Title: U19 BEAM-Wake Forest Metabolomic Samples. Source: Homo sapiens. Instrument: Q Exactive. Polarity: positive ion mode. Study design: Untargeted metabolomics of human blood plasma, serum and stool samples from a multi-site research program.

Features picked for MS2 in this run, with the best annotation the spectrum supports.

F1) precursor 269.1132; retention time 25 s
**5-30%** 152.057; 252.123; 55.055 [C4H7+]; 137.046; 113.071 [C5H9N2O+ (loss of C7H8O4)]; 169.097 [C8H13N2O2+ (loss of C4H4O3)]; 85.029 [C4H5O2+ (loss of C8H12N2O3)]; 136.076 [C8H10NO+ (loss of C4H7NO4)]; 252.087 [C12H14NO5+ (loss of NH3)]; 70.065 [C4H8N+ (loss of C8H9NO5)]; 182.081 [C9H12NO3+ (loss of C3H5NO2)]; 251.102; 224.092 [C11H14NO4+ (loss of CH3NO)]; 197.092 [C9H13N2O3+ (loss of C3H4O2)]; 127.039 [C6H7O3+ (loss of C6H10N2O2)]; 251.139; 81.034 [C5H5O+ (loss of C7H12N2O4)]; 87.044 [C4H7O2+ (loss of C8H10N2O3)]; 114.055 [C5H8NO2+ (loss of C7H9NO3)]; 253.118; 168.066 [C8H10NO3+ (loss of C4H7NO2)]; 151.087 [C8H11N2O+ (loss of C4H6O4)]; 136.062
**above 30% of base peak** 269.113 [C12H17N2O5+ precursor]; 211.108 [C10H15N2O3+ (loss of C2H2O2)]; 170.081 [C8H12NO3+ (loss of C4H5NO2)]; 101.060 [C5H9O2+ (loss of C7H8N2O3)]; 152.071 [C8H10NO2+ (loss of C4H7NO3)]
ID: Ion formula C12H17N2O5+; adduct and structure open. Likely class: Carboxylic acids and derivatives.

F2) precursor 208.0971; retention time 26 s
**below 5%** 149.060 [C9H9O2+ (loss of C2H5NO)]; 71.049 [C4H7O+ (loss of C7H7NO2)]; 173.045; 192.066 [C10H10NO3+ (loss of CH4)]; 192.139; 82.037; 164.107 [C10H14NO+ (loss of CO2)]; 164.071 [C9H10NO2+ (loss of C2H4O)]; 192.102
**5-30%** 81.034 [C5H5O+ (loss of C6H9NO2)]; 55.055 [C4H7+ (loss of C7H7NO3)]; 109.076; 83.049 [C5H7O+ (loss of C6H7NO2)]; 177.055 [C10H9O3+ (loss of CH5N)]; 190.087 [C11H12NO2+ (loss of H2O)]; 155.034; 184.970; 87.044 [C4H7O2+ (loss of C7H7NO)]; 123.092; 163.094; 121.065 [C8H9O+ (loss of C3H5NO2)]; 145.065 [C10H9O+ (loss of CH5NO2)]; 156.975
**above 30% of base peak** 208.097 [C11H14NO3+ precursor]; 162.091 [C10H12NO+ (loss of CH2O2)]; 110.060 [C6H8NO+ (loss of C5H6O2)]; 101.060 [C5H9O2+ (loss of C6H5NO)]; 124.040 [C6H6NO2+ (loss of C5H8O)]
ID: Ion formula C11H14NO3+; adduct and structure open.

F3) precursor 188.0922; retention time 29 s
**5-30%** 98.060 [C5H8NO+ (loss of C3H6O3)]; 83.049 [C5H7O+ (loss of C3H7NO3)]; 125.060 [C7H9O2+ (loss of CH5NO2)]; 97.065 [C6H9O+ (loss of C2H5NO3)]; 188.092 [C8H14NO4+ precursor]; 109.065 [C7H9O+ (loss of CH5NO3)]; 153.055 [C8H9O3+ (loss of H2O + NH3)]; 130.050 [C5H8NO3+ (loss of C3H6O)]; 113.060 [C6H9O2+ (loss of C2H5NO2)]; 99.044 [C5H7O2+ (loss of C3H7NO2)]; 100.076 [C5H10NO+ (loss of C3H4O3)]; 152.071 [C8H10NO2+ (loss of 2 H2O)]; 111.044 [C6H7O2+ (loss of C2H7NO2)]; 81.070 [C6H9+ (loss of C2H5NO4)]; 72.081 [C4H10N+ (loss of C4H4O4)]; 84.045 [C4H6NO+ (loss of C4H8O3)]; 144.139; 146.081 [C6H12NO3+ (loss of C2H2O)]; 111.081 [C7H11O+ (loss of CH3NO3)]; 128.071 [C6H10NO2+ (loss of C2H4O2)]; 70.065 [C4H8N+ (loss of C4H6O4)]
**above 30% of base peak** 142.087 [C7H12NO2+ (loss of CH2O2)]; 86.097 [C5H12N+ (loss of C3H2O4)]; 124.076 [C7H10NO+ (loss of CH2O2 + H2O)]; 170.081 [C8H12NO3+ (loss of H2O)]; 95.049 [C6H7O+ (loss of C2H7NO3)]; 142.123; 153.091
ID: Ion formula C8H14NO4+; adduct and structure open.

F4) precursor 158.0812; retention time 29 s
**below 5%** 97.065 [C6H9O+ (loss of CH3NO2)]; 111.081; 84.081 [C5H10N+ (loss of C2H2O3)]; 106.992; 112.112; 95.086; 139.076; 125.003; 113.060 [C6H9O2+ (loss of CH3NO)]; 113.079; 93.070; 128.951; 71.049 [C4H7O+ (loss of C3H5NO2)]; 69.070 [C5H9+ (loss of C2H3NO3)]; 141.091; 70.065 [C4H8N+ (loss of C3H4O3)]; 131.975; 114.055 [C5H8NO2+ (loss of C2H4O)]; 55.018 [C3H3O+ (loss of C4H9NO2)]; 141.074; 95.049; 55.935; 115.076; 72.937
**5-30%** 112.076 [C6H10NO+ (loss of CH2O2)]; 140.071 [C7H10NO2+ (loss of H2O)]; 113.964
**above 30% of base peak** 158.081 [C7H12NO3+ precursor]
ID: Ion C7H12NO3+, likely [M+H]+ of C7H11NO3; structure open.

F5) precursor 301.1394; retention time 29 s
**below 5%** 72.081 [C4H10N+]; 158.092; 200.140; 122.060 [C7H8NO+ (loss of C6H13NO5)]
**5-30%** 70.065 [C4H8N+]; 301.138 [C13H21N2O6+ precursor]; 227.103 [C10H15N2O4+ (loss of C3H6O2)]; 98.060 [C5H8NO+]; 239.103 [C11H15N2O4+ (loss of C2H6O2)]; 284.131; 158.081 [C7H12NO3+ (loss of C6H9NO3)]; 84.045 [C4H6NO+]; 181.097 [C9H13N2O2+ (loss of C4H8O4)]; 84.081 [C5H10N+]; 209.092 [C10H13N2O3+ (loss of C3H8O3)]; 86.097 [C5H12N+]; 112.076 [C6H10NO+ (loss of C7H11NO5)]; 215.139 [C10H19N2O3+ (loss of C3H2O3)]; 157.097 [C7H13N2O2+ (loss of C6H8O4)]; 142.087 [C7H12NO2+ (loss of C6H9NO4)]; 130.087 [C6H12NO2+ (loss of C7H9NO4)]; 101.060 [C5H9O2+]; 129.074; 100.076 [C5H10NO+]
**above 30% of base peak** 283.129 [C13H19N2O5+ (loss of H2O)]; 128.071 [C6H10NO2+ (loss of C7H11NO4)]; 116.071 [C5H10NO2+ (loss of C8H11NO4)]; 140.071 [C7H10NO2+ (loss of C6H11NO4)]
ID: Ion C13H21N2O6+, likely [M+H]+ of C13H20N2O6; structure open.

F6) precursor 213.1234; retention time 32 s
**5-30%** 72.081 [C4H10N+ (loss of C6H7NO3)]; 170.080; 167.082 [C8H11N2O2+ (loss of C2H6O)]; 70.065 [C4H8N+ (loss of C6H9NO3)]; 86.060 [C4H8NO+ (loss of C6H9NO2)]; 136.076 [C8H10NO+ (loss of C2H7NO2)]; 196.127; 121.076 [C7H9N2+ (loss of C3H8O3)]; 178.086 [C10H12NO2+ (loss of H2O + NH3)]; 90.063; 133.076 [C8H9N2+ (loss of C2H8O3)]; 140.071 [C7H10NO2+ (loss of C3H7NO)]; 152.071 [C8H10NO2+ (loss of C2H7NO)]; 109.065 [C7H9O+ (loss of C3H8N2O2)]; 150.091 [C9H12NO+ (loss of CH5NO2)]; 168.066 [C8H10NO3+ (loss of C2H7N)]; 196.117
**above 30% of base peak** 89.060 [C4H9O2+ (loss of C6H8N2O)]; 195.113 [C10H15N2O2+ (loss of H2O)]; 213.124 [C10H17N2O3+ precursor]; 185.104; 177.102 [C10H13N2O+ (loss of 2 H2O)]; 116.071 [C5H10NO2+ (loss of C5H7NO)]; 195.123; 196.097 [C10H14NO3+ (loss of NH3)]; 133.086 [C6H13O3+ (loss of C4H4N2)]; 126.055 [C6H8NO2+ (loss of C4H9NO)]; 87.044 [C4H7O2+ (loss of C6H10N2O)]
ID: Ion C10H17N2O3+, likely [M+H]+ of C10H16N2O3; structure open.
Ranked candidates for C10H16N2O3 [M+H]+: 0.13 OCCc1cnc(CCO)c(CCO)n1 (in silico) | 0.87 not listed

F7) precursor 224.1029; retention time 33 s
**5-30%** 118.086; 55.055 [C4H7+ (loss of C6H7N3O3)]; 87.044 [C4H7O2+ (loss of C6H7N3O)]; 125.071 [C6H9N2O+ (loss of C4H5NO2)]; 126.055 [C6H8NO2+ (loss of C4H6N2O)]; 206.082; 180.066 [C9H10NO3+ (loss of CH4N2)]; 208.108; 180.102; 208.097; 83.049 [C5H7O+ (loss of C5H7N3O2)]; 208.061; 163.096; 84.081 [C5H10N+ (loss of C5H4N2O3)]; 81.034 [C5H5O+ (loss of C5H9N3O2)]; 103.039 [C4H7O3+ (loss of C6H7N3)]; 132.081 [C9H10N+ (loss of CH4N2O3)]; 108.044 [C6H6NO+ (loss of C4H8N2O2)]; 137.108 [C8H13N2+ (loss of C2HNO3)]; 110.071 [C5H8N3+ (loss of C5H6O3)]
**above 30% of base peak** 224.103 [C10H14N3O3+ precursor]; 206.093 [C10H12N3O2+ (loss of H2O)]; 101.060 [C5H9O2+ (loss of C5H5N3O)]; 178.086; 107.049 [C7H7O+ (loss of C3H7N3O2)]; 138.067 [C6H8N3O+ (loss of C4H6O2)]; 123.092 [C7H11N2+ (loss of C3H3NO3)]; 178.098 [C9H12N3O+ (loss of CH2O2)]
ID: Ion formula C10H14N3O3+; adduct and structure open.

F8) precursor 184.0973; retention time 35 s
**5-30%** 125.060 [C7H9O2+ (loss of C2H5NO)]; 156.102 [C8H14NO2+ (loss of CO)]; 139.087; 85.065 [C5H9O+ (loss of C4H5NO2)]; 184.097 [C9H14NO3+ precursor]; 166.087 [C9H12NO2+ (loss of H2O)]; 109.065 [C7H9O+ (loss of C2H5NO2)]; 113.964; 137.071; 107.086 [C8H11+ (loss of CH3NO3)]; 93.070 [C7H9+ (loss of C2H5NO3)]; 140.071 [C7H10NO2+ (loss of C2H4O)]; 141.055 [C7H9O3+ (loss of C2H5N)]; 126.092 [C7H12NO+ (loss of C2H2O2)]; 139.076 [C8H11O2+ (loss of CH3NO)]; 121.065 [C8H9O+ (loss of CH5NO2)]; 167.070 [C9H11O3+ (loss of NH3)]; 123.081 [C8H11O+ (loss of CH3NO2)]; 79.054 [C6H7+ (loss of C3H7NO3)]; 95.049 [C6H7O+ (loss of C3H7NO2)]; 81.070 [C6H9+ (loss of C3H5NO3)]; 117.980; 143.090
**above 30% of base peak** 142.087 [C7H12NO2+ (loss of C2H2O)]; 124.076 [C7H10NO+ (loss of C2H4O2)]; 96.081 [C6H10N+ (loss of C3H4O3)]; 97.065 [C6H9O+ (loss of C3H5NO2)]; 138.092 [C8H12NO+ (loss of CH2O2)]
ID: Ion formula C9H14NO3+; adduct and structure open. May be an in-source fragment.

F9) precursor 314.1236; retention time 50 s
**5-30%** 140.071; 70.065; 187.108; 101.060 [C5H9O2+]; 105.034 [C7H5O+]; 269.113; 81.034 [C5H5O+]; 87.044 [C4H7O2+]; 84.081; 116.071; 314.122 [C14H20NO7+ precursor]; 163.039 [C9H7O3+ (loss of C5H13NO4)]; 72.081; 298.129; 279.086 [C14H15O6+ (loss of H2O + NH3)]; 215.071 [C13H11O3+ (loss of CH9NO4)]; 55.055 [C4H7+]; 100.076; 173.060 [C11H9O2+ (loss of C3H11NO5)]; 296.113 [C14H18NO6+ (loss of H2O)]; 201.055 [C12H9O3+ (loss of C2H11NO4)]; 198.088; 154.086 [C8H12NO2+ (loss of C6H8O5)]; 178.087 [C10H12NO2+ (loss of C4H8O5)]; 205.086 [C12H13O3+ (loss of C2H7NO4)]; 251.103; 172.133
**above 30% of base peak** 149.060 [C9H9O2+ (loss of C5H11NO5)]
ID: Ion formula C14H20NO7+; adduct and structure open.

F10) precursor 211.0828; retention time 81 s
**below 5%** 169.086; 196.060 [C7H8N4O3+•]; 195.102; 188.925; 97.048; 170.914; 151.075; 155.065; 107.086; 187.917; 69.070 [C5H9+ (loss of C3H2N4O3)]; 83.060 [C4H7N2+ (loss of C4H4N2O3)]; 153.091; 150.063; 177.091; 149.096; 73.065 [C4H9O+ (loss of C4H2N4O2)]; 135.081; 109.065; 123.081; 87.044
**5-30%** 96.044 [C5H6NO+ (loss of C3H5N3O2)]; 126.066 [C5H8N3O+ (loss of C3H3NO2)]; 149.060; 193.930; 105.034
**above 30% of base peak** 211.083 [C8H11N4O3+ precursor]; 154.061 [C6H8N3O2+ (loss of C2H3NO)]
ID: Ion C8H11N4O3+, likely [M+H]+ of C8H10N4O3; structure open. Likely class: Imidazopyrimidines.
Ranked candidates for C8H10N4O3 [M+H]+: 0.42 1,3,7-trimethyluric acid, Cn1c(=O)c2c(nc(O)n2C)n(C)c1=O | 0.12 1,7,9-trimethyl-3H-purine-2,6,8-trione, Cn1c(=O)[nH]c2c(c1=O)n(C)c(=O)n2C | 0.10 1,3,9-trimethyluric acid, Cn1c(=O)c2[nH]c(=O)n(C)c2n(C)c1=O | 0.36 not listed

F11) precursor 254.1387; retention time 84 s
**5-30%** 55.018 [C3H3O+ (loss of C10H17NO3)]; 99.044 [C5H7O2+ (loss of C8H13NO2)]; 236.092; 160.076 [C10H10NO+ (loss of C3H10O3)]; 125.060 [C7H9O2+ (loss of C6H11NO2)]; 180.066 [C9H10NO3+ (loss of C4H10O)]; 95.049 [C6H7O+ (loss of C7H13NO3)]; 237.076; 237.124; 163.075 [C10H11O2+ (loss of C3H9NO2)]; 133.086 [C6H13O3+ (loss of C7H7NO)]; 236.128 [C13H18NO3+ (loss of H2O)]; 101.060 [C5H9O2+ (loss of C8H11NO2)]; 55.055 [C4H7+ (loss of C9H13NO4)]; 136.076; 154.050 [C7H8NO3+ (loss of C6H12O)]; 151.096 [C6H15O4+ (loss of C7H5N)]; 219.033; 109.065 [C7H9O+ (loss of C6H11NO3)]; 194.082 [C10H12NO3+ (loss of C3H8O)]; 191.071 [C11H11O3+ (loss of C2H9NO)]; 208.097 [C11H14NO3+ (loss of C2H6O)]
**above 30% of base peak** 254.139 [C13H20NO4+ precursor]; 87.044 [C4H7O2+ (loss of C9H13NO2)]; 72.081; 167.086; 89.060 [C4H9O2+ (loss of C9H11NO2)]; 239.149
ID: Ion formula C13H20NO4+; adduct and structure open.

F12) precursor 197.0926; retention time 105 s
**5-30%** 93.070 [C7H9+ (loss of C2H4N2O3)]; 139.076 [C8H11O2+ (loss of CH2N2O)]; 151.087 [C8H11N2O+ (loss of CH2O2)]; 81.070 [C6H9+ (loss of C3H4N2O3)]; 70.065 [C4H8N+ (loss of C5H5NO3)]; 179.082 [C9H11N2O2+ (loss of H2O)]; 137.096; 180.066 [C9H10NO3+ (loss of NH3)]; 69.034 [C4H5O+ (loss of C5H8N2O2)]; 97.028 [C5H5O2+ (loss of C4H8N2O)]; 179.107; 72.081 [C4H10N+ (loss of C5H3NO3)]; 71.049 [C4H7O+ (loss of C5H6N2O2)]
**above 30% of base peak** 85.029 [C4H5O2+ (loss of C5H8N2O)]; 169.097 [C8H13N2O2+ (loss of CO)]; 95.049 [C6H7O+ (loss of C3H6N2O2)]; 181.086; 127.039 [C6H7O3+ (loss of C3H6N2)]; 109.065 [C7H9O+ (loss of C2H4N2O2)]; 145.050; 197.093 [C9H13N2O3+ precursor]; 86.060 [C4H8NO+ (loss of C5H5NO2)]; 99.044 [C5H7O2+ (loss of C4H6N2O)]; 154.086 [C8H12NO2+ (loss of HNCO)]; 135.081; 153.102 [C8H13N2O+ (loss of CO2)]; 153.091; 141.103 [C7H13N2O+ (loss of C2O2)]
ID: The ion is best explained as C9H13N2O3+.

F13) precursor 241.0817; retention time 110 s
**5-30%** 99.044 [C5H7O2+ (loss of C5H6N2O3)]; 87.044 [C4H7O2+ (loss of C6H6N2O3)]; 123.081 [C8H11O+ (loss of C2H2N2O4)]; 178.087; 224.092; 138.019 [C6H4NO3+ (loss of C4H9NO2)]; 165.091; 101.060 [C5H9O2+ (loss of C5H4N2O3)]; 109.065 [C7H9O+ (loss of C3H4N2O4)]; 162.128; 74.097; 206.081; 181.086; 95.085 [C7H11+ (loss of C3H2N2O5)]; 180.138; 95.049 [C6H7O+ (loss of C4H6N2O4)]; 223.096; 177.091; 195.102; 143.107; 97.065 [C6H9O+ (loss of C4H4N2O4)]; 111.044 [C6H7O2+ (loss of C4H6N2O3)]; 107.086 [C8H11+ (loss of C2H2N2O5)]; 137.096 [C9H13O+ (loss of CN2O4)]; 225.059; 70.065 [C4H8N+ (loss of C6H5NO5)]
**above 30% of base peak** 224.055 [C10H10NO5+ (loss of NH3)]; 223.071 [C10H11N2O4+ (loss of H2O)]
ID: Ion formula C10H13N2O5+; adduct and structure open.

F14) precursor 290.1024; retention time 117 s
**below 5%** 231.065 [C13H11O4+ (loss of C2H5NO)]; 227.128; 139.039 [C7H7O3+ (loss of C8H9NO2)]; 109.065 [C7H9O+ (loss of C8H7NO4)]; 81.034 [C5H5O+]; 244.118
**5-30%** 230.081 [C13H12NO3+ (loss of C2H4O2)]; 268.891; 108.045 [C6H6NO+ (loss of C9H10O4)]; 237.112; 130.050 [C5H8NO3+ (loss of C10H8O2)]; 165.055 [C9H9O3+ (loss of C6H7NO2)]; 273.096; 101.060 [C5H9O2+ (loss of C10H7NO3)]; 250.880; 209.117; 143.118; 70.065 [C4H8N+]; 109.052 [C6H7NO+•]; 273.076 [C15H13O5+ (loss of NH3)]; 255.123; 86.096; 128.071 [C6H10NO2+ (loss of C9H6O3)]; 116.071 [C5H10NO2+ (loss of C10H6O3)]; 126.055 [C6H8NO2+ (loss of C9H8O3)]; 191.082
**above 30% of base peak** 290.102 [C15H16NO5+ precursor]; 272.092 [C15H14NO4+ (loss of H2O)]
ID: Ion formula C15H16NO5+; adduct and structure open.

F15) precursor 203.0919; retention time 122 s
**below 5%** 123.081 [C8H11O+ (loss of CH4O4)]; 121.065 [C8H9O+ (loss of CH6O4)]; 83.086 [C6H11+ (loss of C3H4O5)]; 95.085; 169.086; 107.086; 167.107; 141.091; 55.018; 60.045; 81.070; 168.074; 151.076; 121.101; 79.054; 155.107; 187.097; 144.138; 109.065; 97.065; 127.076; 184.134
**5-30%** 167.070 [C9H11O3+ (loss of 2 H2O)]; 111.081 [C7H11O+ (loss of C2H4O4)]; 93.070 [C7H9+ (loss of C2H6O5)]; 140.079; 88.039
**above 30% of base peak** 139.076 [C8H11O2+ (loss of CH2O2 + H2O)]
ID: Ion C9H15O5+, likely [M+H]+ of C9H14O5; structure open.

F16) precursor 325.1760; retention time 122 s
**below 5%** 189.103 [C11H13N2O+ (loss of C5H12O4)]; 107.060 [C6H7N2+]; 83.049; 82.065; 59.050; 220.119
**5-30%** 101.060 [C5H9O2+]; 208.117; 55.055 [C4H7+]; 225.123 [C11H17N2O3+ (loss of C5H8O2)]; 280.166
**above 30% of base peak** 325.176 [C16H25N2O5+ precursor]; 207.113 [C11H15N2O2+ (loss of C5H10O3)]
ID: Best formula C16H24N2O5 as [M+H]+; not identified further.

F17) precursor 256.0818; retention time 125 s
**below 5%** 156.029; 89.060; 83.049; 239.149; 220.061; 99.044; 133.086; 176.071; 70.065; 194.082; 150.091; 221.117; 234.014; 192.102; 171.010
**5-30%** 256.082 [C11H14NO6+ precursor]; 233.011; 138.019 [C6H4NO3+ (loss of C5H10O3)]; 101.060 [C5H9O2+ (loss of C6H5NO4)]; 239.074; 98.096; 167.086; 55.054 [C4H7+]
**above 30% of base peak** 238.071 [C11H12NO5+ (loss of H2O)]
ID: Ion C11H14NO6+, likely [M+H]+ of C11H13NO6; structure open.

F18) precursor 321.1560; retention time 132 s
**below 5%** 86.097 [C5H12N+]; 70.065 [C4H8N+]; 99.044 [C5H7O2+]; 111.080 [C7H11O+]; 241.143; 101.060 [C5H9O2+]; 95.049 [C6H7O+]; 125.096 [C8H13O+ (loss of C7H8N4O3)]; 204.097; 141.055 [C7H9O3+ (loss of C8H12N4O)]; 276.135 [C14H18N3O3+ (loss of CH3NO)]; 121.065 [C8H9O+]; 71.049 [C4H7O+]; 163.112 [C11H15O+ (loss of C4H6N4O3)]; 84.081 [C5H10N+]; 116.071 [C5H10NO2+]; 107.086 [C8H11+]; 141.091 [C8H13O2+ (loss of C7H8N4O2)]; 285.134 [C15H17N4O2+ (loss of 2 H2O)]; 55.055 [C4H7+]; 81.034 [C5H5O+]; 304.152; 139.076 [C8H11O2+ (loss of C7H10N4O2)]; 235.108 [C12H15N2O3+ (loss of C3H6N2O)]
**5-30%** 203.093 [C10H11N4O+ (loss of C5H10O3)]; 221.103 [C10H13N4O2+ (loss of C5H8O2)]; 303.146 [C15H19N4O3+ (loss of H2O)]
**above 30% of base peak** 321.156 [C15H21N4O4+ precursor]
ID: Tentative composition C15H21N4O4+. Another ion of the same compound would help confirm this.

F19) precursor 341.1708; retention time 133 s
**below 5%** 55.055 [C4H7+]; 137.024 [C7H5O3+]; 283.060; 255.065; 87.044 [C4H7O2+]; 187.087 [C11H11N2O+ (loss of C5H14O5)]; 223.108 [C11H15N2O3+ (loss of C5H10O3)]; 123.055 [C6H7N2O+]; 323.160 [C16H23N2O5+ (loss of H2O)]; 83.049 [C5H7O+]; 325.071; 86.097 [C5H12N+]; 206.101; 163.039 [C9H7O3+ (loss of C7H18N2O3)]; 103.039 [C4H7O3+]; 137.060 [C8H9O2+]; 84.081 [C5H10N+]; 181.049 [C9H9O4+ (loss of C7H16N2O2)]; 89.060 [C4H9O2+]; 224.092 [C11H14NO4+ (loss of C5H11NO2)]; 242.122; 265.050; 70.065 [C4H8N+]; 177.102 [C10H13N2O+ (loss of C6H12O5)]
**5-30%** 205.097 [C11H13N2O2+ (loss of C5H12O4)]; 241.118 [C11H17N2O4+ (loss of C5H8O2)]; 101.060 [C5H9O2+]
**above 30% of base peak** 341.171 [C16H25N2O6+ precursor]
ID: Ion C16H25N2O6+, likely [M+H]+ of C16H24N2O6; structure open.

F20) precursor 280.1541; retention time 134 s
**below 5%** 148.076 [C9H10NO+ (loss of C6H12O3)]; 259.026; 83.049 [C5H7O+ (loss of C10H15NO3)]; 222.076 [C11H12NO4+ (loss of C4H10)]; 246.076; 127.050; 99.044 [C5H7O2+ (loss of C10H15NO2)]; 263.091; 165.066; 204.066; 59.050; 262.144; 81.034; 218.081; 148.039; 120.081; 233.165; 69.034; 71.049; 221.081
**5-30%** 264.087; 101.060 [C5H9O2+ (loss of C10H13NO2)]; 55.055 [C4H7+]; 240.087; 241.016; 181.105
**above 30% of base peak** 280.154 [C15H22NO4+ precursor]; 180.102 [C10H14NO2+ (loss of C5H8O2)]
ID: Ion formula C15H22NO4+; adduct and structure open.
